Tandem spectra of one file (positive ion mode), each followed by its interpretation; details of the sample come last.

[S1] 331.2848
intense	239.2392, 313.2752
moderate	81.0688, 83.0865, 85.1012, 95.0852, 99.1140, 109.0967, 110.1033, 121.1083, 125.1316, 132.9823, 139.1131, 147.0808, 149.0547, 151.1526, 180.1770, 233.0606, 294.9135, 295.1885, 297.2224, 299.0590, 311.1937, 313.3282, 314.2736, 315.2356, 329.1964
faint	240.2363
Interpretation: C19H39O4+; most likely C19H38O4 as [M+H]+. No structure assigned. (p = 0.97). Retention time: 7.1 min.
Annotated peaks: 313.2752: C19H37O3+ (loss of H2O); 239.2392: C16H31O+ (loss of C3H8O3); 139.1131: C9H15O+; 125.1316: C9H17+; 95.0852: C7H11+; 85.1012: C6H13+; 83.0865: C6H11+; 81.0688: C6H9+

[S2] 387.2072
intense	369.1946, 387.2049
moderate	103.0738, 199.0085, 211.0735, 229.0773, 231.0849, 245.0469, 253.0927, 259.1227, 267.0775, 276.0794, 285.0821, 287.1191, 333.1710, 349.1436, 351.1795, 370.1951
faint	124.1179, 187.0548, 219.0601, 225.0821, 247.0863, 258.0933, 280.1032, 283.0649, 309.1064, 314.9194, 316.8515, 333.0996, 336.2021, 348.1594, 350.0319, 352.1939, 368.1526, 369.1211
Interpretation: C22H28FN2O3+ fits the precursor and fragments; [M+H]+ of C22H27FN2O3. Structure not assigned. Retention time: 4.2 min.
Annotated peaks: 387.2049: C22H28FN2O3+ precursor; 369.1946: C22H26FN2O2+ (loss of H2O); 352.1939: C22H26NO3+ (loss of H2FN); 287.1191: C16H16FN2O2+; 259.1227: C15H16FN2O+; 258.0933: C15H13FNO2+; 247.0863: C13H12FN2O2+; 229.0773: C13H10FN2O+; 225.0821: C14H10FN2+; 211.0735: C14H11O2+; 103.0738: C5H11O2+

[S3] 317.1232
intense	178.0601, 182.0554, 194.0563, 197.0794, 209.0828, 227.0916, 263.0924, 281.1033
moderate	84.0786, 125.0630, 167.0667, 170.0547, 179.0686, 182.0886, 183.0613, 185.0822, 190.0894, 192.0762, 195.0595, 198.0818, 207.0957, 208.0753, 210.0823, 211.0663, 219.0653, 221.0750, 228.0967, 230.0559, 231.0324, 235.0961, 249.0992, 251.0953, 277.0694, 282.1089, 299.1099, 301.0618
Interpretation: C14H21O8+; most likely C14H20O8 as [M+H]+. No structure assigned. (p = 0.95). Retention time: 2.3 min.
Annotated peaks: 299.1099: C14H19O7+ (loss of H2O); 281.1033: C14H17O6+ (loss of 2 H2O); 263.0924: C14H15O5+ (loss of 3 H2O); 249.0992: C10H17O7+ (loss of C4H4O); 235.0961: C13H15O4+ (loss of CH6O4); 227.0916: C11H15O5+ (loss of C3H6O3); 219.0653: C12H11O4+ (loss of C2H10O4); 209.0828: C11H13O4+; 197.0794: C10H13O4+; 185.0822: C9H13O4+; 179.0686: C10H11O3+

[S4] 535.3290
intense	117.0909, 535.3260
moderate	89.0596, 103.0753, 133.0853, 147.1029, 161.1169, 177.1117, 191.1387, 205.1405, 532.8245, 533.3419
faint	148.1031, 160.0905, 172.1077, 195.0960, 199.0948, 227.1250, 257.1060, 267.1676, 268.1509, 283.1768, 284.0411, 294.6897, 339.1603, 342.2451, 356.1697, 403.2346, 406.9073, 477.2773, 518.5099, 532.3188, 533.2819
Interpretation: Unknown. Retention time: 5.1 min.

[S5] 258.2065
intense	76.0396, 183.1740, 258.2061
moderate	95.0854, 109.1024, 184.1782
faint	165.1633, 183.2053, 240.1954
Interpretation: Ion formula C14H28NO3+; adduct and structure open. Likely class: Carboxylic acids and derivatives. (p = 1.00). Retention time: 5.5 min.
Annotated peaks: 258.2061: C14H28NO3+ precursor; 183.1740: C12H23O+ (loss of C2H5NO2); 165.1633: C12H21+ (loss of C2H7NO3); 109.1024: C8H13+; 95.0854: C7H11+; 76.0396: C2H6NO2+

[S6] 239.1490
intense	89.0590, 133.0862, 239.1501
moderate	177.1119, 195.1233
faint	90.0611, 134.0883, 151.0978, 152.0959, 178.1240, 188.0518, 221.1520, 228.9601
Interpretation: pentaethylene glycol, OCCOCCOCCOCCOCCO; C10H22O6, [M+H]+. No standard was run. (p = 0.92). Retention time: 1.8 min.
Annotated peaks: 239.1501: C10H23O6+ precursor; 195.1233: C8H19O5+ (loss of C2H4O); 177.1119: C8H17O4+ (loss of C2H6O2); 151.0978: C6H15O4+ (loss of C4H8O2); 133.0862: C6H13O3+; 89.0590: C4H9O2+
Chance of each structure for C10H22O6 [M+H]+: pentaethylene glycol, OCCOCCOCCOCCOCCO (92%); not listed (8%)

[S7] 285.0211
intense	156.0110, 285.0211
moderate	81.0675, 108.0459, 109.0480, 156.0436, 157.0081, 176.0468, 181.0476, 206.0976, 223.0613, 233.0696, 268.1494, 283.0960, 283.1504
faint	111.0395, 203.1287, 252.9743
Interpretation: Sulfaclozine, Nc1ccc(S(=O)(=O)Nc2cncc(Cl)n2)cc1 or a close isomer (C10H9ClN4O2S, [M+H]+). (p = 1.00). Retention time: 2.8 min.
Annotated peaks: 285.0211: C10H10ClN4O2S+ precursor; 176.0468: C8H6N3O2+; 156.0110: C6H6NO2S+; 108.0459: C6H6NO+
Chance of each structure for C10H9ClN4O2S [M+H]+: Sulfaclozine, Nc1ccc(S(=O)(=O)Nc2cncc(Cl)n2)cc1 (43%); Sulfachloropyridazine, Nc1ccc(S(=O)(=O)Nc2ccc(Cl)nn2)cc1 (23%); not listed (34%)

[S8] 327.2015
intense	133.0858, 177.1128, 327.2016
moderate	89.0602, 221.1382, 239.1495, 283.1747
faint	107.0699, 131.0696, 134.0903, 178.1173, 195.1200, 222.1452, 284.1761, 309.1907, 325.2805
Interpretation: heptaethylene glycol, OCCOCCOCCOCCOCCOCCOCCO; C14H30O8, [M+H]+. No standard was run. (p = 0.96). Retention time: 2.3 min.
Annotated peaks: 327.2016: C14H31O8+ precursor; 283.1747: C12H27O7+ (loss of C2H4O); 239.1495: C10H23O6+ (loss of C4H8O2); 221.1382: C10H21O5+; 177.1128: C8H17O4+; 133.0858: C6H13O3+; 89.0602: C4H9O2+
Chance of each structure for C14H30O8 [M+H]+: heptaethylene glycol, OCCOCCOCCOCCOCCOCCOCCO (96%); not listed (4%)

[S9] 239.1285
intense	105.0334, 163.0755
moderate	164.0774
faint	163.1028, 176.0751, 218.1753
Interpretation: C13H19O4+; most likely C13H18O4 as [M+H]+. No structure assigned. (p = 1.00). Retention time: 4.0 min.
Annotated peaks: 163.0755: C10H11O2+ (loss of C3H8O2); 105.0334: C7H5O+
Chance of each structure for C13H18O4 [M+H]+: 1-(2-hydroxypropoxy)propan-2-yl benzoate, CC(O)COCC(C)OC(=O)c1ccccc1 (30%); 3-(3-hydroxypropoxy)propyl benzoate, O=C(OCCCOCCCO)c1ccccc1 (12%); 2-(2-hydroxypropoxy)propyl benzoate, CC(O)COC(C)COC(=O)c1ccccc1 (6%); 1-(1-hydroxypropan-2-yloxy)propan-2-yl benzoate, CC(CO)OCC(C)OC(=O)c1ccccc1 (6%); 2-(1-hydroxypropan-2-yloxy)propyl benzoate, CC(CO)OC(C)COC(=O)c1ccccc1 (3%); not listed (43%)

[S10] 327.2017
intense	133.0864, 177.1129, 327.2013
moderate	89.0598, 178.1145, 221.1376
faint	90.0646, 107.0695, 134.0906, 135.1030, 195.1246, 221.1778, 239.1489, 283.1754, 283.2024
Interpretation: heptaethylene glycol, OCCOCCOCCOCCOCCOCCOCCO; C14H30O8, [M+H]+. No standard was run. (p = 0.95). Retention time: 2.3 min.
Annotated peaks: 327.2013: C14H31O8+ precursor; 283.1754: C12H27O7+ (loss of C2H4O); 239.1489: C10H23O6+ (loss of C4H8O2); 221.1376: C10H21O5+; 195.1246: C8H19O5+; 177.1129: C8H17O4+; 133.0864: C6H13O3+; 107.0695: C4H11O3+; 89.0598: C4H9O2+
Chance of each structure for C14H30O8 [M+H]+: heptaethylene glycol, OCCOCCOCCOCCOCCOCCOCCO (95%); not listed (5%)

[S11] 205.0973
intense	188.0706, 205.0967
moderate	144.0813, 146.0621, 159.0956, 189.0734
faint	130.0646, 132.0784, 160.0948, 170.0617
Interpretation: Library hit: Tryptophan; C11H12N2O2; [M+H]+; c12ccccc1c(CC(N)C(=O)O)c[nH]2. Ambiguous: O=C(O)CNCc1c[nH]c2ccccc12 fits too. Retention time: 1.1 min.
Annotated peaks: 205.0967: C11H13N2O2+ precursor; 188.0706: C11H10NO2+ (loss of NH3); 170.0617: C11H8NO+ (loss of H2O + NH3); 144.0813: C10H10N+ (loss of CH3NO2)

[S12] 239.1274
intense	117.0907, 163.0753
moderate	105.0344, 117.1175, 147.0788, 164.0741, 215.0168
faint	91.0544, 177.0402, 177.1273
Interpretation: C13H19O4+; most likely C13H18O4 as [M+H]+. No structure assigned. (p = 0.96). Retention time: 4.1 min.
Annotated peaks: 177.1273: C12H17O+ (loss of CH2O3); 163.0753: C10H11O2+ (loss of C3H8O2); 147.0788: C10H11O+ (loss of C3H8O3); 117.0907: C6H13O2+; 105.0344: C7H5O+; 91.0544: C7H7+
Chance of each structure for C13H18O4 [M+H]+: 1-(2-hydroxypropoxy)propan-2-yl benzoate, CC(O)COCC(C)OC(=O)c1ccccc1 (30%); 3-(3-hydroxypropoxy)propyl benzoate, O=C(OCCCOCCCO)c1ccccc1 (12%); 2-(2-hydroxypropoxy)propyl benzoate, CC(O)COC(C)COC(=O)c1ccccc1 (6%); 1-(1-hydroxypropan-2-yloxy)propan-2-yl benzoate, CC(CO)OCC(C)OC(=O)c1ccccc1 (6%); 2-(1-hydroxypropan-2-yloxy)propyl benzoate, CC(CO)OC(C)COC(=O)c1ccccc1 (3%); not listed (43%)

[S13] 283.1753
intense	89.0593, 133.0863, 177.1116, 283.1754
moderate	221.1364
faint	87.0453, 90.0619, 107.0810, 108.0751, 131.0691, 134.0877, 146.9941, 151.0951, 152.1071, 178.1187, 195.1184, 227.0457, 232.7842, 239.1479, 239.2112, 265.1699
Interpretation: Level 3: C12H26O7 | [M+H]+ | Hexaethylene glycol or isomer | OCCOCCOCCOCCOCCOCCO. Retention time: 2.1 min.
Annotated peaks: 283.1754: C12H27O7+ precursor; 239.1479: C10H23O6+ (loss of C2H4O); 177.1116: C8H17O4+; 151.0951: C6H15O4+; 133.0863: C6H13O3+; 89.0593: C4H9O2+; 87.0453: C4H7O2+

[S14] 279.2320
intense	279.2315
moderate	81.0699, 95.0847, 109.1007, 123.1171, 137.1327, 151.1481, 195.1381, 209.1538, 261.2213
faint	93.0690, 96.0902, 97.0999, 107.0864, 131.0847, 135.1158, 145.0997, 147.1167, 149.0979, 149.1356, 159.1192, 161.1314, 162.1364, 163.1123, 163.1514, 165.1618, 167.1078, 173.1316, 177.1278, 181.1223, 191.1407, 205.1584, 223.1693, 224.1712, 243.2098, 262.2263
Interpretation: Tentative: FA 18:3 (C18H30O2, [M+H]+). Retention time: 5.9 min.
Annotated peaks: 279.2315: C18H31O2+ precursor; 261.2213: C18H29O+ (loss of H2O); 243.2098: C18H27+ (loss of 2 H2O); 223.1693: C14H23O2+ (loss of C4H8); 209.1538: C13H21O2+ (loss of C5H10); 205.1584: C14H21O+ (loss of C4H10O); 195.1381: C12H19O2+ (loss of C6H12); 181.1223: C11H17O2+ (loss of C7H14); 177.1278: C12H17O+; 167.1078: C10H15O2+; 163.1123: C11H15O+; 161.1314: C12H17+; 151.1481: C11H19+; 147.1167: C11H15+; 145.0997: C11H13+; 137.1327: C10H17+; 135.1158: C10H15+; 131.0847: C10H11+; 123.1171: C9H15+; 109.1007: C8H13+; 107.0864: C8H11+; 97.0999: C7H13+; 95.0847: C7H11+; 93.0690: C7H9+; 81.0699: C6H9+

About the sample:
Sample origin: Homo sapiens
MS platform: maXis
Study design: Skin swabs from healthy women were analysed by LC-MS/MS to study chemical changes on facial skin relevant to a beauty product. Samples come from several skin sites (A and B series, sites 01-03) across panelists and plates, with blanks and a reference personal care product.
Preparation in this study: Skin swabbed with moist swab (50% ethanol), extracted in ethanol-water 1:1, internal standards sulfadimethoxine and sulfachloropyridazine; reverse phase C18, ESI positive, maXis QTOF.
Extract: ethanol-water 1:1
Clinical group: healthy
Material: facial skin swab
Method: C18 reverse phase, ESI positive, maXis
Study: Shiseido skin samples
